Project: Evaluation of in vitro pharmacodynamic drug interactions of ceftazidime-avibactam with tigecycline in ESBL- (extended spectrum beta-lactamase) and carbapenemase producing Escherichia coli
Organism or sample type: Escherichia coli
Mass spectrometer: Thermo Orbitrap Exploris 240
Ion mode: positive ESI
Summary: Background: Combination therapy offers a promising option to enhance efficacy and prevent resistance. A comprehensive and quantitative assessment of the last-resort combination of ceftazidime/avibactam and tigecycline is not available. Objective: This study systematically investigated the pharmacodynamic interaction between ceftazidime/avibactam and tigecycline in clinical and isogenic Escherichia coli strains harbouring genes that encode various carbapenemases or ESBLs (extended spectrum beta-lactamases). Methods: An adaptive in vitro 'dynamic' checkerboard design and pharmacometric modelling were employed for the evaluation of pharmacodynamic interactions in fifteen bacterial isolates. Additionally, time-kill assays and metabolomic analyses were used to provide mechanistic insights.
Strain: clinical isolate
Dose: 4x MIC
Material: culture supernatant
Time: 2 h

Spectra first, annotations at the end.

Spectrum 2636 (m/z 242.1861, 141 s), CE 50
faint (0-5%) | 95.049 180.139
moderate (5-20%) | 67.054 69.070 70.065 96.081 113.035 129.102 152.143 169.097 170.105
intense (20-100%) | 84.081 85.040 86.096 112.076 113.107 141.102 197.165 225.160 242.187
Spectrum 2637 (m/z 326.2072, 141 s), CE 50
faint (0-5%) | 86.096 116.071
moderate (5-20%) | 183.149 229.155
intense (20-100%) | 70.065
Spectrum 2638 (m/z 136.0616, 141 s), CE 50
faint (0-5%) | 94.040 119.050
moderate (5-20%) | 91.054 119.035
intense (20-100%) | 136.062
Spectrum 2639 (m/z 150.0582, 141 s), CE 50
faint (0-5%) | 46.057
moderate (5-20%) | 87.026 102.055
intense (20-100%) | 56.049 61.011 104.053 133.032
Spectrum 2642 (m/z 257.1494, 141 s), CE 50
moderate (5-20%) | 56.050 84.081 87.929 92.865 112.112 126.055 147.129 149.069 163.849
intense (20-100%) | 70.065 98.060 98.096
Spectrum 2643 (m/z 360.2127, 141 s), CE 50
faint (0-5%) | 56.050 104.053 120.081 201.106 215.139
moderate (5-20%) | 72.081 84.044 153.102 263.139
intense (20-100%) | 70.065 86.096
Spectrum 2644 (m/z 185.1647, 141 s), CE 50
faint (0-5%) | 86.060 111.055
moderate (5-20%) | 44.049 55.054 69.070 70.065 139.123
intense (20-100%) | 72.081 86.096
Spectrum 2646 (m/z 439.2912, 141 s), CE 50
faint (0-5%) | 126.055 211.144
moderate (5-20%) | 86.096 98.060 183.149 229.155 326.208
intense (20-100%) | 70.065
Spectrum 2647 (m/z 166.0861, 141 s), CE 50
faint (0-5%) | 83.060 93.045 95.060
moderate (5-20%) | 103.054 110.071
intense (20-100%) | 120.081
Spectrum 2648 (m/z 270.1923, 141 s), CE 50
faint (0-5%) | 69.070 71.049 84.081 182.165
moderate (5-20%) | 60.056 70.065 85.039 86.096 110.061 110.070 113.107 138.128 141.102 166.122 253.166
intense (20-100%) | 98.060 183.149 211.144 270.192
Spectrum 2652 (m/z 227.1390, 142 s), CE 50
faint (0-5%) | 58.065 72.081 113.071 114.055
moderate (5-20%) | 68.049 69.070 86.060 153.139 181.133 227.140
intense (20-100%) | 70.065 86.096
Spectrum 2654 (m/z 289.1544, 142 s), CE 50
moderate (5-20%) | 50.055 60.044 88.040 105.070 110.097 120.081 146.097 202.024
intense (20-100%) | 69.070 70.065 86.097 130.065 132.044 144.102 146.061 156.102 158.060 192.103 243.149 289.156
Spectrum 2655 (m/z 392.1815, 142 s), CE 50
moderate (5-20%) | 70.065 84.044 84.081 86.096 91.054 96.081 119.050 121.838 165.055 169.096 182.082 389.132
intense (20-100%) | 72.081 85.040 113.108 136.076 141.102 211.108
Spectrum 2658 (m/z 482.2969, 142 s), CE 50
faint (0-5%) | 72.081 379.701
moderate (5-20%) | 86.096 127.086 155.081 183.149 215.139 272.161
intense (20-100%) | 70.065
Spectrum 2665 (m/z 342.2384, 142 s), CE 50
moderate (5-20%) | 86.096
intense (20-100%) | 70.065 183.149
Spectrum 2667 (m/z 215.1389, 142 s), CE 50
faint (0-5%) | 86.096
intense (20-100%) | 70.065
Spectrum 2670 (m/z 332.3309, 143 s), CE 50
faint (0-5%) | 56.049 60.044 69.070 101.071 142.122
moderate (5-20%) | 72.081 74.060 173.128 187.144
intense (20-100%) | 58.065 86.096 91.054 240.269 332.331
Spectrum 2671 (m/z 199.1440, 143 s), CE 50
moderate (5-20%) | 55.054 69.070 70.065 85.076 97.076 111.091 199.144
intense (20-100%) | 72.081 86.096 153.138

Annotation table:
2636 (242.1861): Likely formula C12H23N3O2 ([M+H]+, ion C12H24N3O2+). (p = 0.74).
Peaks: 67.054 C5H7+; 69.070 C5H9+; 70.065 C4H8N+; 84.081 C5H10N+; 85.040 C3H5N2O+; 86.096 C5H12N+; 96.081 C6H10N+; 112.076 C6H10NO+; 113.035 C4H5N2O2+; 113.107 C6H13N2+; 129.102 C6H13N2O+; 141.102 C7H13N2O+; 152.143 C10H18N+ (loss of C2H6N2O2); 169.097 C8H13N2O2+ (loss of C4H11N); 197.165 C11H21N2O+ (loss of CH3NO); 225.160 C12H21N2O2+ (loss of NH3); 242.187 C12H24N3O2+ precursor
Possible structures for C12H23N3O2 [M+H]+ (probability): 3-(4-aminobutyl)-6-(2-methylpropyl)piperazine-2,5-dione, CC(C)CC1NC(=O)C(CCCCN)NC1=O 34%; 3-(4-aminobutyl)-6-[(2S)-butan-2-yl]piperazine-2,5-dione, CCC(C)C1NC(=O)C(CCCCN)NC1=O (in silico) 12%; something else 54%
2637 (326.2072): Likely formula C16H27N3O4 ([M+H]+, ion C16H28N3O4+). (p = 0.99).
Peaks: 70.065 C4H8N+; 86.096 C5H12N+; 183.149 C10H19N2O+; 229.155 C11H21N2O3+ (loss of C5H7NO)
Possible structures for C16H27N3O4 [M+H]+ (probability): Pro-Ile-Pro, CCC(C)C(NC(=O)C1CCCN1)C(=O)N1CCCC1C(=O)O 16%; Ile-Pro-Pro, CCC(C)C(N)C(=O)N1CCCC1C(=O)N1CCCC1C(=O)O 8%; Pro-Leu-Pro, CC(C)CC(NC(=O)C1CCCN1)C(=O)N1CCCC1C(=O)O 7%; something else 69%
2638 (136.0616): The ion is C5H6N5+. Class: Imidazopyrimidines.
Peaks: 94.040 C4H4N3+ (loss of CH2N2); 119.035 C5H3N4+ (loss of NH3); 136.062 C5H6N5+ precursor
2639 (150.0582): [M+H]+, C5H11NO2S, CSCCC(N)C(=O)O, Methionine [level 2].
Peaks: 56.049 C3H6N+ (loss of C2H6O2S); 61.011 C2H5S+ (loss of C3H7NO2); 87.026 C4H7S+ (loss of CH5NO2); 102.055 C4H8NO2+ (loss of CH4S); 104.053 C4H10NS+ (loss of CH2O2); 133.032 C5H9O2S+ (loss of NH3)
2642 (257.1494): The ion is C12H21N2O4+. Class: Carboxylic acids and derivatives.
Peaks: 56.050 C3H6N+; 70.065 C4H8N+; 84.081 C5H10N+; 98.060 C5H8NO+; 98.096 C6H12N+; 112.112 C7H14N+; 126.055 C6H8NO2+
Possible structures for C12H20N2O4 [M+H]+ (probability): CCC(C)C(NC(=O)C1CCCN1C=O)C(=O)O (in silico) 6%; CC(C)CC(NC(=O)C1CCCN1C=O)C(=O)O (in silico) 4%; something else 90%
2643 (360.2127): Likely formula C16H29N3O6 ([M+H]+, ion C16H30N3O6+). (p = 0.93).
Peaks: 70.065 C4H8N+; 72.081 C4H10N+; 84.044 C4H6NO+; 86.096 C5H12N+; 153.102 C8H13N2O+; 263.139 C14H19N2O3+ (loss of C2H11NO3)
2644 (185.1647): The ion is C10H21N2O+. (p = 1.00).
Peaks: 44.049 C2H6N+; 55.054 C4H7+; 69.070 C5H9+; 70.065 C4H8N+; 72.081 C4H10N+; 86.060 C4H8NO+ (loss of C6H13N); 86.096 C5H12N+ (loss of C5H9NO); 139.123 C8H15N2+ (loss of C2H6O)
2646 (439.2912): Likely formula C22H38N4O5 ([M+H]+, ion C22H39N4O5+). (p = 1.00).
Peaks: 70.065 C4H8N+; 86.096 C5H12N+; 98.060 C5H8NO+; 183.149 C10H19N2O+; 229.155 C11H21N2O3+; 326.208 C16H28N3O4+
Possible structures for C22H38N4O5 [M+H]+ (probability): CC(C)CC(N)C(=O)N1CCCC1C(=O)N1CCCC1C(=O)NC(CC(C)C)C(=O)O 4%; CCC(C)C(NC(=O)C1CCCN1C(=O)C1CCCN1C(=O)C(N)CC(C)C)C(=O)O (in silico) 4%; CCC(C)C(N)C(=O)N1CCCC1C(=O)N1CCCC1C(=O)NC(C(=O)O)C(C)CC (in silico) 3%; CCC(C)C(N)C(=O)N1CCCC1C(=O)N1CCCC1C(=O)NC(CC(C)C)C(=O)O (in silico) 3%; something else 86%
2647 (166.0861): The ion is C9H12NO2+. Possibly formed in the source. (p = 1.00).
Peaks: 103.054 C8H7+ (loss of CH5NO2); 120.081 C8H10N+ (loss of CH2O2)
2648 (270.1923): Likely formula C12H23N5O2 ([M+H]+, ion C12H24N5O2+). Class: Carboxylic acids and derivatives. (p = 1.00).
Peaks: 70.065 C4H8N+; 71.049 C4H7O+; 84.081 C5H10N+; 85.039 C3H5N2O+; 86.096 C5H12N+; 98.060 C5H8NO+; 110.070 C5H8N3+; 113.107 C6H13N2+; 138.128 C9H16N+; 141.102 C7H13N2O+; 166.122 C10H16NO+; 183.149 C10H19N2O+ (loss of C2H5N3O); 211.144 C11H19N2O2+ (loss of CH5N3); 253.166 C12H21N4O2+ (loss of NH3); 270.192 C12H24N5O2+ precursor
Possible structures for C12H23N5O2 [M+H]+ (probability): cyclo(L-Leu-Arg), CC(C)CC1NC(=O)C(CCCNC(=N)N)NC1=O 44%; CCC(C)C1NC(=O)C(CCCNC(=N)N)NC1=O (in silico) 7%; something else 49%
2652 (227.1390): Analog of Pro-ile (CCC(C)C(NC(=O)C1CCCN1)C(=O)O); mass difference -2.0157, -H2. So [M+H]+ of C11H18N2O3. The link is tentative.
Peaks: 68.049 C4H6N+; 69.070 C5H9+; 70.065 C4H8N+; 72.081 C4H10N+; 86.096 C5H12N+; 114.055 C5H8NO2+; 181.133 C10H17N2O+ (loss of CH2O2); 227.140 C11H19N2O3+ precursor
2654 (289.1544): The ion is C16H21N2O3+. (p = 1.00).
Peaks: 60.044 C2H6NO+; 69.070 C5H9+; 70.065 C4H8N+; 86.097 C5H12N+; 88.040 C3H6NO2+; 105.070 C8H9+; 110.097 C7H12N+; 120.081 C8H10N+; 130.065 C9H8N+; 132.044 C8H6NO+; 144.102 C7H14NO2+; 146.061 C9H8NO+; 146.097 C10H12N+; 156.102 C8H14NO2+; 158.060 C10H8NO+; 243.149 C15H19N2O+ (loss of CH2O2); 289.156 C16H21N2O3+ precursor
2655 (392.1815): Likely formula C19H25N3O6 ([M+H]+, ion C19H26N3O6+). (p = 0.96).
Peaks: 70.065 C4H8N+; 72.081 C4H10N+; 84.044 C4H6NO+; 84.081 C5H10N+; 85.040 C3H5N2O+; 86.096 C5H12N+; 91.054 C7H7+; 96.081 C6H10N+; 113.108 C6H13N2+; 119.050 C8H7O+; 136.076 C8H10NO+; 141.102 C7H13N2O+; 165.055 C9H9O3+; 169.096 C8H13N2O2+; 182.082 C9H12NO3+; 211.108 C10H15N2O3+
Possible structures for C19H25N3O6 [M+H]+ (probability): CC(C)CC1NC(=O)C(CC(=O)NC(Cc2ccc(O)cc2)C(=O)O)NC1=O (in silico) 20%; something else 80%
2658 (482.2969): Likely formula C23H39N5O6 ([M+H]+, ion C23H40N5O6+). (p = 0.99).
Peaks: 70.065 C4H8N+; 86.096 C5H12N+; 127.086 C6H11N2O+; 155.081 C7H11N2O2+; 183.149 C10H19N2O+; 215.139 C10H19N2O3+; 272.161 C12H22N3O4+
Possible structures for C23H39N5O6 [M+H]+ (probability): CC(C)CC(NC(=O)C1CCCN1)C(=O)NCC(=O)N1CCCC1C(=O)NC(C(=O)O)C(C)C (in silico) 10%; CCC(C)C(NC(=O)C1CCCN1)C(=O)NCC(=O)N1CCCC1C(=O)NC(C(=O)O)C(C)C (in silico) 6%; something else 84%
2665 (342.2384): [M+H]+ of diprotin A (C17H31N3O4); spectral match. CCC(C)C(N)C(=O)N1CCCC1C(=O)NC(C(=O)O)C(C)CC A positional isomer or stereoisomer could give the same spectrum.
Peaks: 70.065 C4H8N+; 86.096 C5H12N+; 183.149 C10H19N2O+
2667 (215.1389): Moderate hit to H-Pro-Val-OH, CC(C)C(NC(=O)C1CCCN1)C(=O)O; C10H18N2O3 as [M+H]+. The formula is firmer than the structure.
Peaks: 70.065 C4H8N+; 86.096 C5H12N+
2670 (332.3309): Likely formula C23H42N ([M]+, ion C23H42N+). Class: Benzene and substituted derivatives.
Peaks: 58.065 C3H8N+; 72.081 C4H10N+; 86.096 C5H12N+; 91.054 C7H7+; 240.269 C16H34N+ (loss of C7H8); 332.331 C23H42N+ precursor
Possible structures for C23H42N [M]+ (probability): benzyl-dodecyl-diethylazanium, CCCCCCCCCCCC[N+](CC)(CC)Cc1ccccc1 23%; Benzyl-dimethyl-tetradecylammonium, CCCCCCCCCCCCCC[N+](C)(C)Cc1ccccc1 7%; something else 70%
2671 (199.1440): The ion is C10H19N2O2+. (p = 1.00).
Peaks: 55.054 C4H7+; 69.070 C5H9+; 70.065 C4H8N+; 72.081 C4H10N+; 85.076 C4H9N2+; 86.096 C5H12N+; 97.076 C5H9N2+; 111.091 C6H11N2+ (loss of C4H8O2); 153.138 C9H17N2+ (loss of CH2O2); 199.144 C10H19N2O2+ precursor
